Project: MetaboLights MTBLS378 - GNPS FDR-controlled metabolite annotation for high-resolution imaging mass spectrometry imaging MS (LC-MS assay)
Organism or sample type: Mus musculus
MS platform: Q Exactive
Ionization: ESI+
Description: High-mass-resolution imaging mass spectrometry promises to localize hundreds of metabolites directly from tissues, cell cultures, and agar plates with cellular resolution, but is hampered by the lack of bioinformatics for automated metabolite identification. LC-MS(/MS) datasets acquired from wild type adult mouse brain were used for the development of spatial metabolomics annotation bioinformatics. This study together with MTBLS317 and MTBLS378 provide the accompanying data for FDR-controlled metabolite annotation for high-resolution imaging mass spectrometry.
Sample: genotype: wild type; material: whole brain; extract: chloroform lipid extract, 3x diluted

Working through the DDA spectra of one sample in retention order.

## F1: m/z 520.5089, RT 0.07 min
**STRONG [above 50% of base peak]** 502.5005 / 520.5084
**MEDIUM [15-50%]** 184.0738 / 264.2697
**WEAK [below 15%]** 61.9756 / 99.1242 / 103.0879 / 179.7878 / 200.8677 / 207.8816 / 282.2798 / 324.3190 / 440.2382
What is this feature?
ceramide; Cer 18:1;O2/16:0; C34H67NO3; [M+H-H2O]+.

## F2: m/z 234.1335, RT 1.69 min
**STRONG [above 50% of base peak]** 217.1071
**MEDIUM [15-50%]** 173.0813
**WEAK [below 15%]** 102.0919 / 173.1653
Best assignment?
Fragments: 217.1071 C10H17O5+, 173.0813 C8H13O4+. Lactone G (AA-DEG), O=C1CCCCC(=O)OCCOCCO1 or a close isomer (C10H16O5, [M+NH4]+).
Chance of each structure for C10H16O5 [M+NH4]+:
Lactone G (AA-DEG), O=C1CCCCC(=O)OCCOCCO1, p=0.45
not listed, p=0.55

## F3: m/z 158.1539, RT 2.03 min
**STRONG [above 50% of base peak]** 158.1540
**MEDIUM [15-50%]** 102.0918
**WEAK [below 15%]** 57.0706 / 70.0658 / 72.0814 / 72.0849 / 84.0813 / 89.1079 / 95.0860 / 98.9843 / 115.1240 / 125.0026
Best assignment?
Ion C9H20NO+, likely [M+H]+ of C9H19NO; structure open.

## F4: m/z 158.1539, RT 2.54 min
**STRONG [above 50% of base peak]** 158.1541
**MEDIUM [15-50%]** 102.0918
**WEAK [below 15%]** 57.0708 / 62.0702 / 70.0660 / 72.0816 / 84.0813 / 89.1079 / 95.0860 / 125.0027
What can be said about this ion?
Peaks explained: 102.0918 C5H12NO+, 70.0660 C4H8N+. Ion C9H20NO+, likely [M+H]+ of C9H19NO; structure open.

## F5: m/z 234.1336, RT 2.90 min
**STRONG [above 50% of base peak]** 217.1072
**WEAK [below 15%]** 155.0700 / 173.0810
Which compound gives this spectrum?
Peaks explained: 217.1072 C10H17O5+, 173.0810 C8H13O4+, 155.0700 C8H11O3+. Composition C10H20NO5+; not identified further.

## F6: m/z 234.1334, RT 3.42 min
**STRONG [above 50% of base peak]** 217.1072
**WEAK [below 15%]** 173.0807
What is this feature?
Peaks explained: 217.1072 C10H17O5+, 173.0807 C8H13O4+. Composition C10H20NO5+; not identified further.

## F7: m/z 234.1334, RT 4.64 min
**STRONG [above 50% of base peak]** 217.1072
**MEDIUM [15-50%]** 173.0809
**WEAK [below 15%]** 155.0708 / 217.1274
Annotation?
Fragments: 217.1072 C10H17O5+, 173.0809 C8H13O4+. Lactone G (AA-DEG), O=C1CCCCC(=O)OCCOCCO1 or a close isomer (C10H16O5, [M+NH4]+).
Chance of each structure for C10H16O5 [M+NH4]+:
Lactone G (AA-DEG), O=C1CCCCC(=O)OCCOCCO1, p=0.46
not listed, p=0.54

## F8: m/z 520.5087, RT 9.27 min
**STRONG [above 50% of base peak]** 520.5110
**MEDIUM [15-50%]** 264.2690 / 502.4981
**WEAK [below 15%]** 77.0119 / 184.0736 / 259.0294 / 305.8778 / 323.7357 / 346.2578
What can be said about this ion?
Fragments are those of a ceramide. Mass fits Cer 18:1;O2/16:0, C34H67NO3, as [M+H-H2O]+.

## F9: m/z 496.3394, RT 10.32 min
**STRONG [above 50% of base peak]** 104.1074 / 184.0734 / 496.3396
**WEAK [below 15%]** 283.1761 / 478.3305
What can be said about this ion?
Main product ions: 478.3305 C24H49NO6P+, 104.1074 C5H14NO+. Level 3: LPC 16:0 | C24H50NO7P | [M+H]+.

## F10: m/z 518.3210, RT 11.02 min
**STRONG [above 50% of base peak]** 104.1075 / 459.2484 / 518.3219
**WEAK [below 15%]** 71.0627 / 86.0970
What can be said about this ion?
Fragments: 459.2484 C21H41NaO7P+, 104.1075 C5H14NO+, 86.0970 C5H12N+. [M+Na]+ of LPC 16:0, C24H50NO7P.

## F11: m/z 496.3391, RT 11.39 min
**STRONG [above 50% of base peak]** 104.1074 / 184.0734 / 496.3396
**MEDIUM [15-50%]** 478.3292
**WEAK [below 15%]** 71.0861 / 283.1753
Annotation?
Fragments are those of a lysophosphatidylcholine. Mass fits LPC 16:0, C24H50NO7P, as [M+H]+.

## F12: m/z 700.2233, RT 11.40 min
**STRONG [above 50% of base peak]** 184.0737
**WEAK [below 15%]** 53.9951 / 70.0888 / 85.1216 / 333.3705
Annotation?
No annotation.

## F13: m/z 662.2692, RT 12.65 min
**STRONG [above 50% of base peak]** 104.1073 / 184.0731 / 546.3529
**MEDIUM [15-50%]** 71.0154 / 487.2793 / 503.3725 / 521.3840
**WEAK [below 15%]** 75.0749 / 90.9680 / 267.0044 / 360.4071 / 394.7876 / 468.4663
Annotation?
No confident match or formula.

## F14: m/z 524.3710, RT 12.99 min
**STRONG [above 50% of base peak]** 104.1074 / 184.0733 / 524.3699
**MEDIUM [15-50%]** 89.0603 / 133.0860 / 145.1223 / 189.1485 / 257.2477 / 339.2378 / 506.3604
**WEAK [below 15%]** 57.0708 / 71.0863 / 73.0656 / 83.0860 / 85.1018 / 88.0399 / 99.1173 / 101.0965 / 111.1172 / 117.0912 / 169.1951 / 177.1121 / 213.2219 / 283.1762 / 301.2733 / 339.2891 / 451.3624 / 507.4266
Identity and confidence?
Fragments are those of a lysophosphatidylcholine. Mass fits LPC 18:0, C26H54NO7P, as [M+H]+.

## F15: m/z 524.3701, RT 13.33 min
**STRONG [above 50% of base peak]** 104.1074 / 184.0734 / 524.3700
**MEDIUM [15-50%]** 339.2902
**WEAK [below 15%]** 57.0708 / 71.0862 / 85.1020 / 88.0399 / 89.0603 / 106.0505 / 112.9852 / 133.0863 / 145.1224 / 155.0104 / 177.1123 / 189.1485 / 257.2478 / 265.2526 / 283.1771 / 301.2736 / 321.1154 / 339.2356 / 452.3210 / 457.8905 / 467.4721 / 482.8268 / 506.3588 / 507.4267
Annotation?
Lipid: LPC 18:0 (C26H54NO7P, [M+H]+).

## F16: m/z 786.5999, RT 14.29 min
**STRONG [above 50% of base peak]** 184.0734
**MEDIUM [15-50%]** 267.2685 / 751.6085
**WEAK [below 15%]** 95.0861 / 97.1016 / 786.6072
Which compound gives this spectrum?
Fragments are those of a phosphatidylcholine. Mass fits PC 36:2, C44H84NO8P, as [M+H]+. Only the total of carbons and double bonds is known.

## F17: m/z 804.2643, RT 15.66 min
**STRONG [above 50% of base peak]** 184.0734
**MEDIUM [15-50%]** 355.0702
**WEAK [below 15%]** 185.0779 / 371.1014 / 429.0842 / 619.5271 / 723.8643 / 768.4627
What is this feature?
No annotation.

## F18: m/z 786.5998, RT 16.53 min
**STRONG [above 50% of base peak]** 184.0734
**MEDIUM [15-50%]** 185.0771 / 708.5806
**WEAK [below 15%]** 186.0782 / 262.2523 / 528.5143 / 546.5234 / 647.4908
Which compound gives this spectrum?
phosphatidylcholine; PC 36:2; C44H84NO8P; [M+H]+.

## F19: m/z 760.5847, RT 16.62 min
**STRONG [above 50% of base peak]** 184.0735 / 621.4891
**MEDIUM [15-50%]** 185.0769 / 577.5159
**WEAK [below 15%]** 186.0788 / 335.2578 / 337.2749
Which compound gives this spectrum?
PC 34:1, C42H82NO8P, [M+H]+; phosphatidylcholine by its class-specific fragments.

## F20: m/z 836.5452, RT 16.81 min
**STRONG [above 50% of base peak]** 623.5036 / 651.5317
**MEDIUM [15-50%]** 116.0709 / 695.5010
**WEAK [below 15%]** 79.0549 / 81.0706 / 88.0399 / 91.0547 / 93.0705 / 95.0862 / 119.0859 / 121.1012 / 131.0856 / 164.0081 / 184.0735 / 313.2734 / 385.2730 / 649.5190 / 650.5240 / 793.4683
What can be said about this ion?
Fragments are those of a phosphatidylserine. Mass fits PS 40:6, C46H78NO10P, as [M+H]+.

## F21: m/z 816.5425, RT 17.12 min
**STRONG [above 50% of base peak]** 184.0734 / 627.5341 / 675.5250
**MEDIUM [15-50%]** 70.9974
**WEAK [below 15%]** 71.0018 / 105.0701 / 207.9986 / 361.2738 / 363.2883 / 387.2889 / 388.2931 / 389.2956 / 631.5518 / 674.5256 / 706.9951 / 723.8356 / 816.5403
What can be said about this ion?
Unknown.

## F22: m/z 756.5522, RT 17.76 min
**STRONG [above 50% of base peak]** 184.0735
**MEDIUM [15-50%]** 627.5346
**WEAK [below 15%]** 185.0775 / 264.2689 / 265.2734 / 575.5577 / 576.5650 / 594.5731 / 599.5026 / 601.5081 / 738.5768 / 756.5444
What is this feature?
Level 3: PC 34:3 | C42H78NO8P | [M+H]+.
